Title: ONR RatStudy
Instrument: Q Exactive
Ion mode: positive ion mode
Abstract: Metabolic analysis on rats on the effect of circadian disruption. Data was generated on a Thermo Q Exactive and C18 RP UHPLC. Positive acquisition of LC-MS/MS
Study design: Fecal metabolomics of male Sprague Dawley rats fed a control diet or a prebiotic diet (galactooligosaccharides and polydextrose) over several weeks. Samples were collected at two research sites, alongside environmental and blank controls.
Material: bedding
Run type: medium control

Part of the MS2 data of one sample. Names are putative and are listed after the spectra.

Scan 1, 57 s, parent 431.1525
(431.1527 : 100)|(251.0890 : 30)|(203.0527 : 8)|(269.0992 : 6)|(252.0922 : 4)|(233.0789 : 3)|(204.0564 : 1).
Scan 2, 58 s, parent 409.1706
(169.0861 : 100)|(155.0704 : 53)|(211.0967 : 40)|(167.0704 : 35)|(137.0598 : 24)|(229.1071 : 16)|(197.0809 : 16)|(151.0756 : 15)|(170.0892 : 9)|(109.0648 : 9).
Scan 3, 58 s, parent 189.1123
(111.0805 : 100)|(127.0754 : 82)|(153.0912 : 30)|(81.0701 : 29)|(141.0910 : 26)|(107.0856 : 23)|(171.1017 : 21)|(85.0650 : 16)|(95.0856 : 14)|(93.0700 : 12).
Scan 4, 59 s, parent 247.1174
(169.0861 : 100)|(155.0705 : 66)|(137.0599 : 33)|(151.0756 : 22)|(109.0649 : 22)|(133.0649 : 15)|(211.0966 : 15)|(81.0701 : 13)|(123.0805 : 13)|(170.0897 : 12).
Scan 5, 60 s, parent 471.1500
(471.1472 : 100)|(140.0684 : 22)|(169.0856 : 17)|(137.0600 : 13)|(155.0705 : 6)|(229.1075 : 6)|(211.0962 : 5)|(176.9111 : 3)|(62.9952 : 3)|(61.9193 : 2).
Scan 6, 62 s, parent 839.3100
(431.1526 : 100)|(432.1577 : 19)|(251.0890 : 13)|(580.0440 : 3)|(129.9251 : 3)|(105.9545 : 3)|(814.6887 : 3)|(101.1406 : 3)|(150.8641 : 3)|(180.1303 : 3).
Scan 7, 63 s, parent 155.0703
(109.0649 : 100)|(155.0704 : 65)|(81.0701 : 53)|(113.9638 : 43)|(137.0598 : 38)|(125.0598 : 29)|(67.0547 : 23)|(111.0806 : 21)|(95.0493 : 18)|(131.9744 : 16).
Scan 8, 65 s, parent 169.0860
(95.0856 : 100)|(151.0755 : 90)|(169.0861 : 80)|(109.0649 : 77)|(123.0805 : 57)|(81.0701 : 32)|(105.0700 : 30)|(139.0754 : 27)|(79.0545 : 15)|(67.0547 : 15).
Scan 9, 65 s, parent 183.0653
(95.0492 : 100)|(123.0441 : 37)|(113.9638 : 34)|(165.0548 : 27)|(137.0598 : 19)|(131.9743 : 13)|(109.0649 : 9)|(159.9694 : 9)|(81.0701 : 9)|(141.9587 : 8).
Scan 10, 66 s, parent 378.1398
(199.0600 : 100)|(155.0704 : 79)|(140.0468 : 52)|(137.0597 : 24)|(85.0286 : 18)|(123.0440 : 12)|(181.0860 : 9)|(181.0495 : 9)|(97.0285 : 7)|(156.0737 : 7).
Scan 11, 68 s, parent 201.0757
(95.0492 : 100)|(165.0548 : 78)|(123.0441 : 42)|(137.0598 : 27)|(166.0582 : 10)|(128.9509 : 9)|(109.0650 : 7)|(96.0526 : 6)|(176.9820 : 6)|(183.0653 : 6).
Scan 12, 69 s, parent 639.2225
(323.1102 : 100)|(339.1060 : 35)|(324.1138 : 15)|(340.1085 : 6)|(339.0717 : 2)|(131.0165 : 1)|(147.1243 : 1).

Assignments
1 (431.1525): C17H28NaO11+; most likely C17H28O11 as [M+Na]+. No structure assigned. Class: Prenol lipids. Confidence 0.99.
Peak formulas, by exact mass: 203.0527: C6H12NaO6+; 233.0789: C11H14NaO4+; 251.0890: C11H16NaO5+; 269.0992: C11H18NaO6+; 431.1527: C17H28NaO11+ precursor
2 (409.1706): C17H29O11+; most likely C17H28O11 as [M+H]+. No structure assigned. Confidence 0.97.
Peak formulas, by exact mass: 109.0648: C7H9O+; 137.0598: C8H9O2+; 151.0756: C9H11O2+; 155.0704: C8H11O3+; 167.0704: C9H11O3+; 169.0861: C9H13O3+; 197.0809: C10H13O4+; 211.0967: C11H15O4+; 229.1071: C11H17O5+
3 (189.1123): Composition C9H17O4+; not identified further. Confidence 0.99.
Peak formulas, by exact mass: 81.0701: C6H9+; 85.0650: C5H9O+; 93.0700: C7H9+ (C2H8O4 lost); 95.0856: C7H11+ (C2H6O4 lost); 107.0856: C8H11+ (CH6O4 lost); 111.0805: C7H11O+ (C2H6O3 lost); 127.0754: C7H11O2+ (C2H6O2 lost); 141.0910: C8H13O2+ (CH4O2 lost); 153.0912: C9H13O2+ (2 H2O lost); 171.1017: C9H15O3+ (H2O lost)
4 (247.1174): C11H19O6+; most likely C11H18O6 as [M+H]+. No structure assigned. Confidence 0.96.
Peak formulas, by exact mass: 81.0701: C6H9+; 109.0649: C7H9O+; 123.0805: C8H11O+; 133.0649: C9H9O+; 137.0599: C8H9O2+; 151.0756: C9H11O2+ (C2H8O4 lost); 155.0705: C8H11O3+ (C3H8O3 lost); 169.0861: C9H13O3+ (C2H6O3 lost); 211.0966: C11H15O4+ (2 H2O lost)
5 (471.1500): Unknown.
6 (839.3100): Not annotated.
7 (155.0703): Composition C8H11O3+; not identified further. Confidence 0.99. Co-elutes with 4, which gives this ion as a fragment: possibly formed in the source.
Peak formulas, by exact mass: 67.0547: C5H7+ (C3H4O3 lost); 81.0701: C6H9+ (C2H2O3 lost); 95.0493: C6H7O+ (C2H4O2 lost); 109.0649: C7H9O+ (CH2O2 lost); 111.0806: C7H11O+ (CO2 lost); 125.0598: C7H9O2+ (CH2O lost); 137.0598: C8H9O2+ (H2O lost); 155.0704: C8H11O3+ precursor
8 (169.0860): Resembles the [M+H]+ spectrum of Terrein (CCCC1CC(=O)C(=O)C1=O, m/z 155.0703); the precursor differs by +CH2. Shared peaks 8, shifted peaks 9. Likely C9H12O3, observed as [M+H]+. The link is tentative.
Peak formulas, by exact mass: 67.0547: C5H7+; 79.0545: C6H7+ (C3H6O3 lost); 81.0701: C6H9+ (C3H4O3 lost); 95.0856: C7H11+ (C2H2O3 lost); 105.0700: C8H9+ (CH2O2 + H2O lost); 109.0649: C7H9O+ (C2H4O2 lost); 123.0805: C8H11O+ (CH2O2 lost); 151.0755: C9H11O2+ (H2O lost); 169.0861: C9H13O3+ precursor
9 (183.0653): Composition C9H11O4+; not identified further.
Peak formulas, by exact mass: 81.0701: C6H9+; 95.0492: C6H7O+ (C3H4O3 lost); 109.0649: C7H9O+ (C2H2O3 lost); 123.0441: C7H7O2+ (C2H4O2 lost); 137.0598: C8H9O2+ (CH2O2 lost); 165.0548: C9H9O3+ (H2O lost)
10 (378.1398): [M+NH4]+ of C15H20O10: Glucosyringic acid, COc1cc(C(=O)O)cc(OC)c1OC1OC(CO)C(O)C(O)C1O, or an isomer much like it. Class: Tannins. Confidence 0.93.
Peak formulas, by exact mass: 85.0286: C4H5O2+; 97.0285: C5H5O2+; 123.0440: C7H7O2+; 137.0597: C8H9O2+; 140.0468: C7H8O3+•; 155.0704: C8H11O3+; 181.0495: C9H9O4+; 181.0860: C10H13O3+; 199.0600: C9H11O5+
Possible structures for C15H20O10 [M+NH4]+ (probability): 0.40 Glucosyringic acid, COc1cc(C(=O)O)cc(OC)c1OC1OC(CO)C(O)C(O)C1O; 0.12 Benzoic acid + 1O, 2MeO, O-Hex, COc1cc(C(=O)OC2OC(CO)C(O)C(O)C2O)cc(OC)c1O; 0.48 something else
11 (201.0757): C9H13O5+; most likely C9H12O5 as [M+H]+. No structure assigned.
Peak formulas, by exact mass: 95.0492: C6H7O+; 109.0650: C7H9O+ (C2H4O4 lost); 123.0441: C7H7O2+ (C2H6O3 lost); 137.0598: C8H9O2+ (CH2O2 + H2O lost); 165.0548: C9H9O3+ (2 H2O lost); 183.0653: C9H11O4+ (H2O lost)
12 (639.2225): Not annotated.
